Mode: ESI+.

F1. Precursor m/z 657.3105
101.0598 : 43 = C5H9O2+
111.0442 : 135 = C6H7O2+
129.0547 : 58 = C6H9O3+
169.0863 : 37 = C9H13O3+
187.0968 : 84 = C9H15O4+
209.0785 : 28 = C9H14NaO4+
227.0895 : 245 = C9H16NaO5+
227.1241 : 33
245.1386 : 84 = C12H21O5+
267.1204 : 104 = C12H20NaO5+
355.1364 : 27 = C15H24NaO8+
413.1789 : 418 = C18H30NaO9+
453.2101 : 212 = C21H34NaO9+
657.3105 : 1000 = precursor
Likely formula C30H50O14 ([M+Na]+, ion C30H50NaO14+). Class: Carboxylic acids and derivatives. (p = 0.96). It comes off at 548 s.

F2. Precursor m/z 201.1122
83.0493 : 190 = C5H7O+
95.0856 : 21
97.0649 : 97 = C6H9O+
111.0441 : 1000 = C6H7O2+
115.0754 : 377 = C6H11O2+
129.0547 : 229 = C6H9O3+
141.0910 : 21
143.0704 : 171 = C7H11O3+
161.0810 : 60 = C7H13O4+
169.0861 : 38
201.1122 : 344 = precursor
The ion is C10H17O4+. (p = 1.00). It comes off at 550 s.

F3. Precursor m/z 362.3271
75.0444 : 22
88.0758 : 129 = C4H10NO+
102.0914 : 322 = C5H12NO+
114.0915 : 20
120.1019 : 619 = C5H14NO2+
132.1019 : 72 = C6H14NO2+
318.3005 : 31 = C18H40NO3+
362.3270 : 1000 = precursor
The ion is C20H44NO4+. Class: Organonitrogen compounds. (p = 1.00). It comes off at 560 s.

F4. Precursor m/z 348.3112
88.0759 : 79 = C4H10NO+
100.0758 : 19 = C5H10NO+
102.0915 : 21 = C5H12NO+
106.0865 : 11
116.1071 : 14
118.0864 : 410 = C5H12NO2+
144.1021 : 56 = C7H14NO2+
162.1127 : 156 = C7H16NO3+
330.3005 : 42 = C19H40NO3+
348.3116 : 1000 = precursor
Likely formula C19H41NO4 ([M+H]+, ion C19H42NO4+). (p = 0.99). It comes off at 562 s.
Possible structures for C19H41NO4 [M+H]+ (probability): 1-[bis(2-hydroxyethyl)amino]-3-dodecoxypropan-2-ol, CCCCCCCCCCCCOCC(O)CN(CCO)CCO, p=0.47; none of these, p=0.53

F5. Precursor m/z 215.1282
83.0493 : 181 = C5H7O+
97.0649 : 119 = C6H9O+
101.0598 : 35
111.0442 : 1000 = C6H7O2+
115.0754 : 362 = C6H11O2+
129.0547 : 407 = C6H9O3+
143.0704 : 339 = C7H11O3+
147.0653 : 25
161.0810 : 225 = C7H13O4+
215.1281 : 773 = precursor
The ion is C11H19O4+. (p = 0.99). It comes off at 573 s.

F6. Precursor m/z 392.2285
111.0443 : 187 = C6H7O2+
115.0756 : 58 = C6H11O2+
129.0549 : 40 = C6H9O3+
143.0706 : 118 = C7H11O3+
161.0812 : 39
215.1284 : 1000 = C11H19O4+
Likely formula C18H30O8 ([M+NH4]+, ion C18H34NO8+). (p = 0.98). It comes off at 575 s.
Possible structures for C18H30O8 [M+NH4]+ (probability): COC(=O)CCCCC(=O)OCCCCOC(=O)CCCCC(=O)OC, p=0.26; none of these, p=0.74

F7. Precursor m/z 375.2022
81.0702 : 22
83.0494 : 50 = C5H7O+
89.0599 : 25
97.0650 : 36
111.0443 : 285 = C6H7O2+
115.0756 : 96 = C6H11O2+
119.0860 : 21
129.0549 : 129 = C6H9O3+
143.0706 : 148 = C7H11O3+
161.0814 : 102 = C7H13O4+
215.1283 : 1000 = C11H19O4+
343.2750 : 141
Likely formula C18H30O8 ([M+H]+, ion C18H31O8+). (p = 0.94). It comes off at 576 s.
Possible structures for C18H30O8 [M+H]+ (probability): COC(=O)CCCCC(=O)OCCCCOC(=O)CCCCC(=O)OC, p=0.16; none of these, p=0.84

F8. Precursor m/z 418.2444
83.0493 : 73 = C5H7O+
101.0598 : 182 = C5H9O2+
111.0441 : 518 = C6H7O2+
129.0546 : 327 = C6H9O3+
137.0961 : 31
147.0652 : 108 = C6H11O4+
165.0911 : 36
183.1017 : 127 = C10H15O3+
201.1121 : 1000 = C10H17O4+
255.1590 : 93 = C14H23O4+
273.1696 : 108
401.2173 : 886 = C20H33O8+
Tentative: (AA-BD)2 cylic (C20H32O8, [M+NH4]+), O=C1CCCCC(=O)OCCCCOC(=O)CCCCC(=O)OCCCCO1, or a close isomer. It comes off at 583 s.

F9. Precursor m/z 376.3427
75.0443 : 20 = C3H7O2+
85.1013 : 18 = C6H13+
88.0758 : 36 = C4H10NO+
89.0598 : 13
102.0914 : 180 = C5H12NO+
114.0914 : 6
116.1071 : 11 = C6H14NO+
120.1020 : 10 = C5H14NO2+
132.1020 : 15 = C6H14NO2+
134.1176 : 126 = C6H16NO2+
146.1176 : 13 = C7H16NO2+
318.3003 : 13 = C18H40NO3+
332.3157 : 12 = C19H42NO3+
376.3425 : 1000 = precursor
The ion is C21H46NO4+. (p = 1.00). It comes off at 586 s.

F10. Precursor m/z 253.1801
85.1013 : 159 = C6H13+
95.0856 : 79 = C7H11+
109.1013 : 87 = C8H13+
113.0962 : 186 = C7H13O+
119.0857 : 87 = C9H11+
125.0598 : 160 = C7H9O2+
151.0755 : 74 = C9H11O2+
161.1326 : 80 = C12H17+
175.1484 : 79 = C13H19+
179.1432 : 208 = C12H19O+
193.1589 : 148 = C13H21O+
203.1433 : 98 = C14H19O+
221.1540 : 1000 = C14H21O2+
253.1806 : 77 = precursor
Likely formula C15H24O3 ([M+H]+, ion C15H25O3+). (p = 0.72). It comes off at 592 s.

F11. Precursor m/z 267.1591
99.0805 : 137 = C6H11O+
119.0493 : 44 = C8H7O+
123.0441 : 45 = C7H7O2+
137.0598 : 104 = C8H9O2+
151.0755 : 52 = C9H11O2+
179.1068 : 96 = C11H15O2+
207.1382 : 153 = C13H19O2+
217.1227 : 30
235.1331 : 1000 = C14H19O3+
253.1435 : 100 = C14H21O4+
267.1589 : 59 = precursor
The ion is C15H23O4+. (p = 1.00). It comes off at 597 s.

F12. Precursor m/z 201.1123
83.0494 : 221 = C5H7O+
95.0857 : 31
97.0650 : 125 = C6H9O+
111.0443 : 1000 = C6H7O2+
115.0756 : 467 = C6H11O2+
123.0807 : 20
129.0548 : 561 = C6H9O3+
141.0913 : 31
143.0705 : 189 = C7H11O3+
161.0812 : 110 = C7H13O4+
169.0863 : 51 = C9H13O3+
201.1121 : 429 = precursor
The ion is C10H17O4+. (p = 1.00). It comes off at 598 s.

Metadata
Source given for the study: environmental samples
MS platform: Q Exactive
Sample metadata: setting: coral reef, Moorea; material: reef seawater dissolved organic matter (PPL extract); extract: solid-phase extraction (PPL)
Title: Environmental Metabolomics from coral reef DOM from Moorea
